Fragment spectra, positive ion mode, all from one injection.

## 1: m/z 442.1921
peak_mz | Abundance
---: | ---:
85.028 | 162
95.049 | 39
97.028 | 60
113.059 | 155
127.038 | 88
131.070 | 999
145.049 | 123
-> Likely formula C17H28O12 ([M+NH4]+, ion C17H32NO12+). Retention time: 2.0 min.
Peaks: 85.028 C4H5O2+; 97.028 C5H5O2+; 113.059 C6H9O2+; 127.038 C6H7O3+; 131.070 C6H11O3+; 145.049 C6H9O4+

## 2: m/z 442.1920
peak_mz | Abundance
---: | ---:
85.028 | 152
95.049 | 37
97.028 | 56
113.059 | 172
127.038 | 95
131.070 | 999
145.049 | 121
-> The ion is C17H32NO12+. Retention time: 1.9 min.
Peaks: 85.028 C4H5O2+; 97.028 C5H5O2+; 113.059 C6H9O2+; 127.038 C6H7O3+; 131.070 C6H11O3+; 145.049 C6H9O4+

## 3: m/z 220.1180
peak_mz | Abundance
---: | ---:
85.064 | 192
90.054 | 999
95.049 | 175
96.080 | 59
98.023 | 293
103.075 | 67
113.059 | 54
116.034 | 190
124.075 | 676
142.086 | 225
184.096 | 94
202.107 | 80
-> Level 2: pantothenic acid | C9H17NO5 | [M+H]+ | CC(C)(CO)C(O)C(=O)NCCC(=O)O. Retention time: 2.2 min.
Peaks: 85.064 C5H9O+; 90.054 C3H8NO2+; 95.049 C6H7O+; 98.023 C4H4NO2+; 116.034 C4H6NO3+; 124.075 C7H10NO+ loss of C2H8O4; 142.086 C7H12NO2+ loss of C2H6O3; 184.096 C9H14NO3+ loss of 2 H2O; 202.107 C9H16NO4+ loss of H2O

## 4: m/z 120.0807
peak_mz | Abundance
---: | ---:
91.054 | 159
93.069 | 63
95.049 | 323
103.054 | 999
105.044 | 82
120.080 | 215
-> The ion is C8H10N+. Retention time: 2.1 min.
Peaks: 91.054 C7H7+ loss of CH3N; 93.069 C7H9+ loss of HCN; 103.054 C8H7+ loss of NH3; 120.080 precursor

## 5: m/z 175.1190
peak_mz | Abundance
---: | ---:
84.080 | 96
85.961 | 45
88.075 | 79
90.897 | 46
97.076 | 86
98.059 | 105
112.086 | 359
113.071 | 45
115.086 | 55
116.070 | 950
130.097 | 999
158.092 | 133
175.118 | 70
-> Arginine, NC(N)=NCCCC(N)C(=O)O; C6H14N4O2, [M+H]+. No standard was run. Likely class: Carboxylic acids and derivatives. Retention time: 1.6 min.
Candidates for C6H14N4O2 [M+H]+, with the chance of each: Arginine, NC(N)=NCCCC(N)C(=O)O, p=0.91; other, p=0.09
Peaks: 84.080 C5H10N+ loss of CH5N3O2; 88.075 C4H10NO+ loss of C2H5N3O; 97.076 C5H9N2+ loss of CH6N2O2; 98.059 C5H8NO+ loss of CH7N3O; 112.086 C5H10N3+ loss of CH5NO2; 113.071 C5H9N2O+ loss of CH6N2O; 115.086 C5H11N2O+ loss of CH4N2O; 116.070 C5H10NO2+ loss of CH5N3; 130.097 C5H12N3O+ loss of CH3NO; 158.092 C6H12N3O2+ loss of NH3; 175.118 precursor

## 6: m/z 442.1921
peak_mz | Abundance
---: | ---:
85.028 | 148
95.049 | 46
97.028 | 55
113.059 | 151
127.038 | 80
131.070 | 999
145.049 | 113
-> Likely formula C17H28O12 ([M+NH4]+, ion C17H32NO12+). Retention time: 2.0 min.
Peaks: 85.028 C4H5O2+; 95.049 C6H7O+; 97.028 C5H5O2+; 113.059 C6H9O2+; 127.038 C6H7O3+; 131.070 C6H11O3+; 145.049 C6H9O4+

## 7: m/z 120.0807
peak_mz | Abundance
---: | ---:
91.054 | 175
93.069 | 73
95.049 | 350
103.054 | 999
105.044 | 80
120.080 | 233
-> The ion is C8H10N+. Retention time: 2.1 min.
Peaks: 91.054 C7H7+ loss of CH3N; 93.069 C7H9+ loss of HCN; 103.054 C8H7+ loss of NH3; 120.080 precursor

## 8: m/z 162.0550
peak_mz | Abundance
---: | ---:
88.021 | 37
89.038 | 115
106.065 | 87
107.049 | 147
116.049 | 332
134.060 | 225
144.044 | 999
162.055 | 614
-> The ion is C9H8NO2+. Retention time: 2.1 min.
Peaks: 89.038 C7H5+ loss of C2H3NO2; 106.065 C7H8N+ loss of C2O2; 107.049 C7H7O+ loss of C2HNO; 116.049 C8H6N+ loss of CH2O2; 134.060 C8H8NO+ loss of CO; 144.044 C9H6NO+ loss of H2O; 162.055 precursor

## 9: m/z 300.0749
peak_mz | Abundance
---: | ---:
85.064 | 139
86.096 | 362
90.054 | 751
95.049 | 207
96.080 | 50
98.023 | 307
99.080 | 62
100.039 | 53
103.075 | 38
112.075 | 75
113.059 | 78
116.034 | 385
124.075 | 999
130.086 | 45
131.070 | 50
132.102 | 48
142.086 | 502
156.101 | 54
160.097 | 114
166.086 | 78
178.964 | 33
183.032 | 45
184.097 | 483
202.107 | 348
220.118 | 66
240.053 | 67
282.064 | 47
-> Likely formula C9H17NO8S ([M+H]+, ion C9H18NO8S+). Likely class: Carboxylic acids and derivatives. Retention time: 1.9 min.
Candidates for C9H17NO8S [M+H]+, with the chance of each: CC(C)(COS(=O)(=O)O)C(O)C(=O)NCCC(=O)O (in silico), p=0.14; CC(C)(CO)C(OS(=O)(=O)O)C(=O)NCCC(=O)O (in silico), p=0.04; CC(C)(CO)C(O)C(=O)NCCC(=O)OS(=O)(=O)O, p=0.03; other, p=0.79
Peaks: 85.064 C5H9O+; 86.096 C5H12N+; 90.054 C3H8NO2+; 95.049 C6H7O+; 96.080 C6H10N+; 98.023 C4H4NO2+; 99.080 C6H11O+; 100.039 C4H6NO2+; 112.075 C6H10NO+; 113.059 C6H9O2+; 116.034 C4H6NO3+; 124.075 C7H10NO+; 130.086 C6H12NO2+; 131.070 C6H11O3+; 132.102 C6H14NO2+; 142.086 C7H12NO2+; 156.101 C8H14NO2+; 160.097 C7H14NO3+; 202.107 C9H16NO4+ loss of H2O4S; 220.118 C9H18NO5+ loss of SO3; 240.053 C7H14NO6S+ loss of C2H4O2

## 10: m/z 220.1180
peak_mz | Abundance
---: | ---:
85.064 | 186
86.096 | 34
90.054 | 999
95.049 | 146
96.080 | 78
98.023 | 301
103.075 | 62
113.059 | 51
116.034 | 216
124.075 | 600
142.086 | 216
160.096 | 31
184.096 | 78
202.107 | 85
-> Likely formula C9H17NO5 ([M+H]+, ion C9H18NO5+). Retention time: 2.2 min.
Candidates for C9H17NO5 [M+H]+, with the chance of each: pantothenic acid, CC(C)(CO)C(O)C(=O)NCCC(=O)O, p=0.42; other, p=0.58
Peaks: 85.064 C5H9O+; 90.054 C3H8NO2+; 95.049 C6H7O+; 96.080 C6H10N+; 98.023 C4H4NO2+; 103.075 C5H11O2+; 113.059 C6H9O2+; 116.034 C4H6NO3+; 124.075 C7H10NO+ loss of C2H8O4; 142.086 C7H12NO2+ loss of C2H6O3; 184.096 C9H14NO3+ loss of 2 H2O; 202.107 C9H16NO4+ loss of H2O

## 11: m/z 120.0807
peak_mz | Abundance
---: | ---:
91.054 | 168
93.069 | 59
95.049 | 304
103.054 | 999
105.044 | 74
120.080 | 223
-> The ion is C8H10N+. Retention time: 1.9 min.
Peaks: 91.054 C7H7+ loss of CH3N; 93.069 C7H9+ loss of HCN; 103.054 C8H7+ loss of NH3; 120.080 precursor

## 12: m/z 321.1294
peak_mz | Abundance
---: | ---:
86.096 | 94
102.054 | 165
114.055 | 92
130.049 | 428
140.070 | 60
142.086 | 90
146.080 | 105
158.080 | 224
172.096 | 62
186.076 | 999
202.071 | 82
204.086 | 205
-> Likely formula C12H20N2O8 ([M+H]+, ion C12H21N2O8+). Retention time: 1.9 min.
Candidates for C12H20N2O8 [M+H]+, with the chance of each: 3-epi-3-hydroxy-2'-deoxymugineic acid, O=C(O)C(O)CCNC(CCN1CC(O)C1C(=O)O)C(=O)O, p=0.15; other, p=0.85
Peaks: 86.096 C5H12N+; 102.054 C4H8NO2+; 114.055 C5H8NO2+; 130.049 C5H8NO3+; 140.070 C7H10NO2+; 142.086 C7H12NO2+; 146.080 C6H12NO3+; 158.080 C7H12NO3+; 172.096 C8H14NO3+; 186.076 C8H12NO4+; 204.086 C8H14NO5+

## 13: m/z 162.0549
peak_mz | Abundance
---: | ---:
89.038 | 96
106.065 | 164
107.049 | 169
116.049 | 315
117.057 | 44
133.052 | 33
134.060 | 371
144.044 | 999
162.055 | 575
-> Likely formula C9H7NO2 ([M+H]+, ion C9H8NO2+). Retention time: 1.9 min.
Candidates for C9H7NO2 [M+H]+, with the chance of each: 2,4-Quinolinediol, Oc1cc(O)c2ccccc2n1, p=0.13; 2,8-Quinolinediol, O=c1ccc2cccc(O)c2[nH]1, p=0.06; quinoline-2,6-diol, Oc1ccc2nc(O)ccc2c1, p=0.04; 7-hydroxy-1H-quinolin-2-one, O=c1ccc2ccc(O)cc2[nH]1, p=0.04; other, p=0.73
Peaks: 89.038 C7H5+ loss of C2H3NO2; 106.065 C7H8N+ loss of C2O2; 107.049 C7H7O+ loss of C2HNO; 116.049 C8H6N+ loss of CH2O2; 134.060 C8H8NO+ loss of CO; 144.044 C9H6NO+ loss of H2O; 162.055 precursor

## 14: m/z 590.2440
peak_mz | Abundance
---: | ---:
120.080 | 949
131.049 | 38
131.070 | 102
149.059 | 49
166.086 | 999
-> The ion is C26H40NO14+. Likely class: Carboxylic acids and derivatives. Retention time: 2.1 min.
Peaks: 120.080 C8H10N+; 131.070 C6H11O3+; 149.059 C9H9O2+; 166.086 C9H12NO2+

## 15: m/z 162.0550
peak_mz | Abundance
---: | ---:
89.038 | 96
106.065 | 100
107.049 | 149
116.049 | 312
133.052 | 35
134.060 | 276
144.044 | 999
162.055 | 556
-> The ion is C9H8NO2+. Retention time: 2.0 min.
Peaks: 89.038 C7H5+ loss of C2H3NO2; 106.065 C7H8N+ loss of C2O2; 107.049 C7H7O+ loss of C2HNO; 116.049 C8H6N+ loss of CH2O2; 134.060 C8H8NO+ loss of CO; 144.044 C9H6NO+ loss of H2O; 162.055 precursor

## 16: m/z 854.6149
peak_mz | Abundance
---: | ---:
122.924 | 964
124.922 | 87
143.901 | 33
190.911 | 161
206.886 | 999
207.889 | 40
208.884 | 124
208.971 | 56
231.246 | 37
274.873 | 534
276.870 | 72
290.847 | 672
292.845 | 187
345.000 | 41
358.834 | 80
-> Unassigned. Retention time: 1.6 min.

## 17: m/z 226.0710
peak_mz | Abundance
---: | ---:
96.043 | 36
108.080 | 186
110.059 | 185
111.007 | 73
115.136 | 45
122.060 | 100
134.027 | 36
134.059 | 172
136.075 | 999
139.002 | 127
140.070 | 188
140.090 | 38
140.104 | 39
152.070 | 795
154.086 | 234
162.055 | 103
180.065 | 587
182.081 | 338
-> Likely formula C10H11NO5 ([M+H]+, ion C10H12NO5+). Retention time: 2.2 min.
Peaks: 108.080 C7H10N+; 110.059 C6H8NO+; 111.007 C5H3O3+; 122.060 C7H8NO+; 134.059 C8H8NO+ loss of C2H4O4; 136.075 C8H10NO+ loss of C2H2O4; 140.070 C7H10NO2+ loss of C3H2O3; 152.070 C8H10NO2+ loss of C2H2O3; 154.086 C8H12NO2+ loss of C2O3; 162.055 C9H8NO2+ loss of CH2O2 + H2O; 180.065 C9H10NO3+ loss of CH2O2; 182.081 C9H12NO3+ loss of CO2

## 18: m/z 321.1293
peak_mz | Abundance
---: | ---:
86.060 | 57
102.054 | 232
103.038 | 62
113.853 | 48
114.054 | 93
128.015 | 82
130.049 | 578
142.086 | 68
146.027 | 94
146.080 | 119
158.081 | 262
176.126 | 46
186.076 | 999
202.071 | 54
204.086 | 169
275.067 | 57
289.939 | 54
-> Likely formula C12H20N2O8 ([M+H]+, ion C12H21N2O8+). Likely class: Carboxylic acids and derivatives. Retention time: 2.0 min.
Candidates for C12H20N2O8 [M+H]+, with the chance of each: 3-epi-3-hydroxy-2'-deoxymugineic acid, O=C(O)C(O)CCNC(CCN1CC(O)C1C(=O)O)C(=O)O, p=0.14; other, p=0.86
Peaks: 86.060 C4H8NO+; 102.054 C4H8NO2+; 103.038 C4H7O3+; 114.054 C5H8NO2+; 130.049 C5H8NO3+; 142.086 C7H12NO2+; 146.080 C6H12NO3+; 158.081 C7H12NO3+; 186.076 C8H12NO4+; 204.086 C8H14NO5+

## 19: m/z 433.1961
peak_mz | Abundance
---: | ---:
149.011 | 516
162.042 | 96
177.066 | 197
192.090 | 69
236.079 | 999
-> Unknown. Retention time: 1.6 min.

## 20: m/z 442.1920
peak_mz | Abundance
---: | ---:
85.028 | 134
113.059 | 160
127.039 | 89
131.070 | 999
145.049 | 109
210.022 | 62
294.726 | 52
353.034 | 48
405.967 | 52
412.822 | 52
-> Likely formula C17H28O12 ([M+NH4]+, ion C17H32NO12+). Retention time: 2.1 min.
Peaks: 85.028 C4H5O2+; 113.059 C6H9O2+; 127.039 C6H7O3+; 131.070 C6H11O3+; 145.049 C6H9O4+

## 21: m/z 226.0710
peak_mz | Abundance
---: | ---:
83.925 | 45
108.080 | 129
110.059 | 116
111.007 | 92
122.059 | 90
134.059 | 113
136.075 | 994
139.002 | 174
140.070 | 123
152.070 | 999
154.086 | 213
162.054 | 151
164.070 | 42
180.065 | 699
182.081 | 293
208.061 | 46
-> Likely formula C10H11NO5 ([M+H]+, ion C10H12NO5+). Retention time: 2.1 min.
Peaks: 108.080 C7H10N+; 110.059 C6H8NO+; 111.007 C5H3O3+; 122.059 C7H8NO+; 134.059 C8H8NO+ loss of C2H4O4; 136.075 C8H10NO+ loss of C2H2O4; 140.070 C7H10NO2+ loss of C3H2O3; 152.070 C8H10NO2+ loss of C2H2O3; 154.086 C8H12NO2+ loss of C2O3; 162.054 C9H8NO2+ loss of CH2O2 + H2O; 164.070 C9H10NO2+ loss of CH2O3; 180.065 C9H10NO3+ loss of CH2O2; 182.081 C9H12NO3+ loss of CO2

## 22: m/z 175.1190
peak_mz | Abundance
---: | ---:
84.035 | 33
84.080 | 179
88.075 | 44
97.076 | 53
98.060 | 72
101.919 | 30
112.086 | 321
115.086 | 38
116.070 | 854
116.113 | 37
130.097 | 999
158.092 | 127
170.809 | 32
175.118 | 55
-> Arginine, NC(N)=NCCCC(N)C(=O)O; C6H14N4O2, [M+H]+. No standard was run. Likely class: Carboxylic acids and derivatives. Retention time: 1.6 min.
Candidates for C6H14N4O2 [M+H]+, with the chance of each: Arginine, NC(N)=NCCCC(N)C(=O)O, p=0.91; other, p=0.09
Peaks: 84.080 C5H10N+ loss of CH5N3O2; 88.075 C4H10NO+ loss of C2H5N3O; 97.076 C5H9N2+ loss of CH6N2O2; 98.060 C5H8NO+ loss of CH7N3O; 112.086 C5H10N3+ loss of CH5NO2; 116.070 C5H10NO2+ loss of CH5N3; 130.097 C5H12N3O+ loss of CH3NO; 158.092 C6H12N3O2+ loss of NH3; 175.118 precursor

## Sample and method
Organism: Sorghum bicolor
Mass spectrometer: Orbitrap Fusion
Sample metadata: method: HSS T3 reversed-phase LC, positive ESI, Orbitrap Fusion; material: root; strain: accession PI56
Project: Sorghum Root Metabolomics
